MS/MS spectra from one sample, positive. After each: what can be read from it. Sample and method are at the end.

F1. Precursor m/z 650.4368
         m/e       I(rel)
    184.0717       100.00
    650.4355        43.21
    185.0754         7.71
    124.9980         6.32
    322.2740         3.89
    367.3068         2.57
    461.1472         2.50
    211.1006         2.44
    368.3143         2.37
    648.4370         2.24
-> The ion is C33H65NO9P+. Likely class: Glycerophospholipids. Confidence 1.00. Retention 9.6 min.

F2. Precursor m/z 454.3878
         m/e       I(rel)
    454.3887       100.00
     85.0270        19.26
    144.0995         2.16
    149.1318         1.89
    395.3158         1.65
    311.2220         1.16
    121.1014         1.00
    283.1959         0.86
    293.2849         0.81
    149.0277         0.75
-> CAR 20:1, C27H51NO4, [M+H]+; acylcarnitine by its class-specific fragments. Retention 9.7 min.

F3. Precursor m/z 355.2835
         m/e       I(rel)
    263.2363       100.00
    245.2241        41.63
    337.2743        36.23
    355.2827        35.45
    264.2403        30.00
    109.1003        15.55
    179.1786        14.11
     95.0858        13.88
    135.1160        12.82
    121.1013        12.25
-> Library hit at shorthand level: MG 18:2 | C21H38O4 | [M+H]+. (monoacylglycerol). Retention 9.9 min.

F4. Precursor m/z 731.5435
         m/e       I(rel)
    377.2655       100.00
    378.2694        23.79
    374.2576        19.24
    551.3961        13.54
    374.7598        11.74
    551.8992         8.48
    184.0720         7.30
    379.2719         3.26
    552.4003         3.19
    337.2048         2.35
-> The ion is C42H76NaO8+. Confidence 0.99. Retention 9.9 min.

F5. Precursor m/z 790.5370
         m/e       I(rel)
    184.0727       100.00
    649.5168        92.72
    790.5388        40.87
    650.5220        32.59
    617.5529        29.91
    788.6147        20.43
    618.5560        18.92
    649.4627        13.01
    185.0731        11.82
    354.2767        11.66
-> The ion is C45H77NO8P+. Likely class: Glycerophospholipids. Confidence 0.97. Retention 9.9 min.

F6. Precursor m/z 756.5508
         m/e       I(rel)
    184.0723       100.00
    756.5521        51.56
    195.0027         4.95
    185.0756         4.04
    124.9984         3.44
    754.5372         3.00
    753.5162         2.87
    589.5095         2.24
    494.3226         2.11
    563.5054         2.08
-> Level 3: PC 34:3 | C42H78NO8P | [M+H]+. Retention 10.0 min.

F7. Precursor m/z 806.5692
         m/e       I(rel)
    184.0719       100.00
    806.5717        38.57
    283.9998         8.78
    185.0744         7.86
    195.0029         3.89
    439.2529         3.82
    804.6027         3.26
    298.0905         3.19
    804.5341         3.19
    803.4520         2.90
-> Level 3: PC 38:6 | C46H80NO8P | [M+H]+. Only the total of carbons and double bonds is known. Retention 10.1 min.

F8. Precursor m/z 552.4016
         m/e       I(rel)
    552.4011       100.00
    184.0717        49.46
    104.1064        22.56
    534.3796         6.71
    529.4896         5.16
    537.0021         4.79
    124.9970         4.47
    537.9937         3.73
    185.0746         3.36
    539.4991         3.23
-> Fragments are those of a lysophosphatidylcholine. Mass fits LPC 20:0, C28H58NO7P, as [M+H]+. Retention 10.1 min.

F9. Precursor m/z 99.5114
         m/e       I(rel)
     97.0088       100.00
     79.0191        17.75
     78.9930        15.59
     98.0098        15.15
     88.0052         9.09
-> Unknown. Retention 10.2 min.

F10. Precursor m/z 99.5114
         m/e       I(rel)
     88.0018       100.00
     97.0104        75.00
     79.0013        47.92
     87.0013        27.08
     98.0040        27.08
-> Not annotated. Retention 10.2 min.

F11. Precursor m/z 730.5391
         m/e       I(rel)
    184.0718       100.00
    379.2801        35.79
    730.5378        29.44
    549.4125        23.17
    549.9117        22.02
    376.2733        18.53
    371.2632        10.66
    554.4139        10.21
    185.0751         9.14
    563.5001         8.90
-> [M+H]+ of PC 32:2, C40H76NO8P (rule-based lipid annotation). Retention 10.3 min.

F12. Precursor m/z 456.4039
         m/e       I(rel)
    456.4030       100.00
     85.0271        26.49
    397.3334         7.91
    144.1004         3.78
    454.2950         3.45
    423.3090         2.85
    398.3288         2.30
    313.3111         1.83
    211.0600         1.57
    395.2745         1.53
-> The ion is C27H54NO4+. Likely class: Fatty Acyls. Confidence 0.93. Retention 10.4 min.

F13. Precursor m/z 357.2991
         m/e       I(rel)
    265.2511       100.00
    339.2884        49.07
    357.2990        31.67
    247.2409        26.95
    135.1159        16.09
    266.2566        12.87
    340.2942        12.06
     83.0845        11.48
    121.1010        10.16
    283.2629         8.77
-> MG 18:1, C21H40O4, [M+H]+ (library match). Compound class: monoacylglycerol. Retention 10.5 min.

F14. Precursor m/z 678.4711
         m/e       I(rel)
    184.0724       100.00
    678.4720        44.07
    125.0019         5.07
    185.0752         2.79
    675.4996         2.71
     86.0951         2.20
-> The ion is C35H69NO9P+. Likely class: Glycerophospholipids. Confidence 0.98. Retention 10.5 min.

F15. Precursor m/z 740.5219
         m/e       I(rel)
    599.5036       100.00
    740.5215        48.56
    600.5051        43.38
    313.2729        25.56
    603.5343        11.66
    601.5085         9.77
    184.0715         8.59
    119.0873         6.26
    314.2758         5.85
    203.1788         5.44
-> The ion is C41H75NO8P+. Likely class: Glycerophospholipids. Confidence 1.00. Retention 10.5 min.

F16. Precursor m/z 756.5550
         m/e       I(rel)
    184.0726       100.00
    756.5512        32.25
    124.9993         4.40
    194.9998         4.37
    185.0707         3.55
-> phosphatidylcholine; PC 34:3; C42H78NO8P; [M+H]+. Retention 10.6 min.

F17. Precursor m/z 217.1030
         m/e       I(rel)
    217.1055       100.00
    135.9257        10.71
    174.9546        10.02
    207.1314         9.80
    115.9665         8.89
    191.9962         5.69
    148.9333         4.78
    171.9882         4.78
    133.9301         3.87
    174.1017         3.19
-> No annotation. Retention 10.8 min.

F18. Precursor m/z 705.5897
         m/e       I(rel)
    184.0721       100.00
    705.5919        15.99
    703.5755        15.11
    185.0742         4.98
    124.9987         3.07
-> Fragments are those of a sphingomyelin. Mass fits SM 34:0;O2, C39H81N2O6P, as [M+H]+. Retention 11.1 min.

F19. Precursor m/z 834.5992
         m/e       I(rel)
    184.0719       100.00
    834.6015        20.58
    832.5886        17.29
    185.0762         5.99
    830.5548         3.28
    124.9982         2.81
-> [M+H]+ of PC 40:6, C48H84NO8P (rule-based lipid annotation). Retention 11.3 min.

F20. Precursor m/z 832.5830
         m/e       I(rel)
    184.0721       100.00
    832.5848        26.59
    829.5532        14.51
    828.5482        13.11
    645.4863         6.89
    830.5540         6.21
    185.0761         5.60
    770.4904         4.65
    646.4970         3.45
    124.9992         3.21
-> Ion C48H83NO8P+, likely [M+H]+ of C48H82NO8P; structure open. Likely class: Glycerophospholipids. Confidence 0.95. Retention 11.4 min.

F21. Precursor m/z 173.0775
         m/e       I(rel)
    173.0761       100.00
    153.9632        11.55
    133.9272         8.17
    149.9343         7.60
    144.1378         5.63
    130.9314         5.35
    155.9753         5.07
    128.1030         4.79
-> Not annotated. Retention 11.4 min.

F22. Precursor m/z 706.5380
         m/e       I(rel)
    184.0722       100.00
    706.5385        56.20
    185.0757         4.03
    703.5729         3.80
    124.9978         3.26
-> Fragments are those of a phosphatidylcholine. Mass fits PC 30:0, C38H76NO8P, as [M+H]+. Retention 11.6 min.

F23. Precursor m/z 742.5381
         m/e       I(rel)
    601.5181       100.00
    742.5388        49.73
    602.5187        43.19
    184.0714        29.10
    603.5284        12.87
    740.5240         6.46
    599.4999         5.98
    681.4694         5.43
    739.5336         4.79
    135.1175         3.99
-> The ion is C41H77NO8P+. Likely class: Glycerophospholipids. Confidence 0.99. Retention 11.7 min.

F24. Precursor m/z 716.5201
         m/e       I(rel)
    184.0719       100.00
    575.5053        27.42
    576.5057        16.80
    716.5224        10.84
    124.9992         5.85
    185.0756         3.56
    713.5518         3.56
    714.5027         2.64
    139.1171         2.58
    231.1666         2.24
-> The ion is C39H75NO8P+. Likely class: Glycerophospholipids. Confidence 1.00. Retention 11.7 min.

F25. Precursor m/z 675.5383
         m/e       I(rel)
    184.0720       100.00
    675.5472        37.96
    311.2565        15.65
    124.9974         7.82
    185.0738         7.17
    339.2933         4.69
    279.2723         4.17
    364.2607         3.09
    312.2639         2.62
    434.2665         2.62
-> SM 32:1;O2, C37H75N2O6P, [M+H]+; sphingomyelin by its class-specific fragments. Retention 11.9 min.

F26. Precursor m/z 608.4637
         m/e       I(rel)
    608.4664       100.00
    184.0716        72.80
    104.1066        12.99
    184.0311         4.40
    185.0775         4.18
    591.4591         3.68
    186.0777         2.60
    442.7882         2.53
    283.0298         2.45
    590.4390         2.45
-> Level 3: LPC 24:0 | C32H66NO7P | [M+H]+. Retention 12.0 min.

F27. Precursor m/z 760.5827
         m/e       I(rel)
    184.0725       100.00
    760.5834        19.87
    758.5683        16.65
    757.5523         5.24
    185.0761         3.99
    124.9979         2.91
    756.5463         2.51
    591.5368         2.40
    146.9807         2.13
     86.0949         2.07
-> Ion C42H83NO8P+, likely [M+H]+ of C42H82NO8P; structure open. Likely class: Glycerophospholipids. Confidence 0.95. Retention 12.0 min.

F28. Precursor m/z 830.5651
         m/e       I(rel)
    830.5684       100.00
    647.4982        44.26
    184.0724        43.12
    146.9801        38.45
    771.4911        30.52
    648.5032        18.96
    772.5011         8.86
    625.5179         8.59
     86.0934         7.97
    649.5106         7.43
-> The ion is C46H82NNaO8P+. Likely class: Glycerophospholipids. Confidence 0.94. Retention 12.1 min.

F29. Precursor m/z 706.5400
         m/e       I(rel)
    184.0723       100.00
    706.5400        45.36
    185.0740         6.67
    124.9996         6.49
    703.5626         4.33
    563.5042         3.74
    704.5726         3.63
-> PC 30:0, C38H76NO8P, [M+H]+; phosphatidylcholine by its class-specific fragments. Retention 12.2 min.

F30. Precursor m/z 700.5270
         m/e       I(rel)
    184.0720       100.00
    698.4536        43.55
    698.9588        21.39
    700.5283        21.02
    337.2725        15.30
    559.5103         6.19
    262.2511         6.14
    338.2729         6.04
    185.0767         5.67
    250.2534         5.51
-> Ion formula probably C39H75NO7P+. Likely class: Glycerophospholipids. Confidence 0.67. Retention 12.3 min.

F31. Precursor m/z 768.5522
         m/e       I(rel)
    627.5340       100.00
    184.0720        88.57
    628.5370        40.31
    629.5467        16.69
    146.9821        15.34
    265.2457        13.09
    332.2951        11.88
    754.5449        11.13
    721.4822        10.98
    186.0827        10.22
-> The ion is C43H79NO8P+. Likely class: Glycerophospholipids. Confidence 0.94. Retention 12.3 min.

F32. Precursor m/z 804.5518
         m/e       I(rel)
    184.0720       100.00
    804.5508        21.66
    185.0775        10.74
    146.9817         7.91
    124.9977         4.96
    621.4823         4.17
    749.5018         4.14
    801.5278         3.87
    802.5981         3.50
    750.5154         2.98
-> Lipid PC 38:7 (C46H78NO8P, [M+H]+); chains and positions are not fixed. Confidence 0.92. Retention 12.4 min.

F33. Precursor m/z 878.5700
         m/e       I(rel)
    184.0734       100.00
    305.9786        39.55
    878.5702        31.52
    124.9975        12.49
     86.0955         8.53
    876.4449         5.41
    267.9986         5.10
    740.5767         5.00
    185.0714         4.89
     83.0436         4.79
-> Level 3: PC 44:12 | C52H80NO8P | [M+H]+. Retention 12.4 min.

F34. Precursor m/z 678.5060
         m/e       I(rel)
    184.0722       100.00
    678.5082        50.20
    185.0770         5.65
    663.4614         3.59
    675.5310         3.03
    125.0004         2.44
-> phosphatidylcholine; PC 28:0; C36H72NO8P; [M+H]+. Retention 12.6 min.

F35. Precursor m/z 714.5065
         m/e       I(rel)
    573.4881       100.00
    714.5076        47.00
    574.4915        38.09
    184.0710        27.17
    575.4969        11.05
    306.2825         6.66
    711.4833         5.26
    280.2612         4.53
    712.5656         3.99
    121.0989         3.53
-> The ion is C39H73NO8P+. Likely class: Glycerophospholipids. Confidence 1.00. Retention 12.7 min.

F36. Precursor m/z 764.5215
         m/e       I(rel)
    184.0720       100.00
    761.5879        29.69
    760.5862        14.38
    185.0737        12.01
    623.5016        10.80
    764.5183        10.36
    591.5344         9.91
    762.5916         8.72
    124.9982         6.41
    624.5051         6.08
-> The ion is C43H75NO8P+. Likely class: Glycerophospholipids. Confidence 0.99. Retention 12.7 min.

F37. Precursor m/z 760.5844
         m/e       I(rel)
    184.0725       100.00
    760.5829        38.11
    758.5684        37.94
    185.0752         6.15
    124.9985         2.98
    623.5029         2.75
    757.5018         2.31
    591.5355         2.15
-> [M+H]+ of PC 34:1, C42H82NO8P (rule-based lipid annotation). Retention 12.8 min.

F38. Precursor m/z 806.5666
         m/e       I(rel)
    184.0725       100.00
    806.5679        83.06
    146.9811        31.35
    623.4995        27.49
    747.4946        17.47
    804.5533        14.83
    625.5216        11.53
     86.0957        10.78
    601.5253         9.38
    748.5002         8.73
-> Ion C46H81NO8P+, likely [M+H]+ of C46H80NO8P; structure open. Likely class: Glycerophospholipids. Confidence 0.91. Retention 12.8 min.

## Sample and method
Organism or sample type: Mus musculus
Acquired on: maXis
Health: autism spectrum disorder model
Dataset: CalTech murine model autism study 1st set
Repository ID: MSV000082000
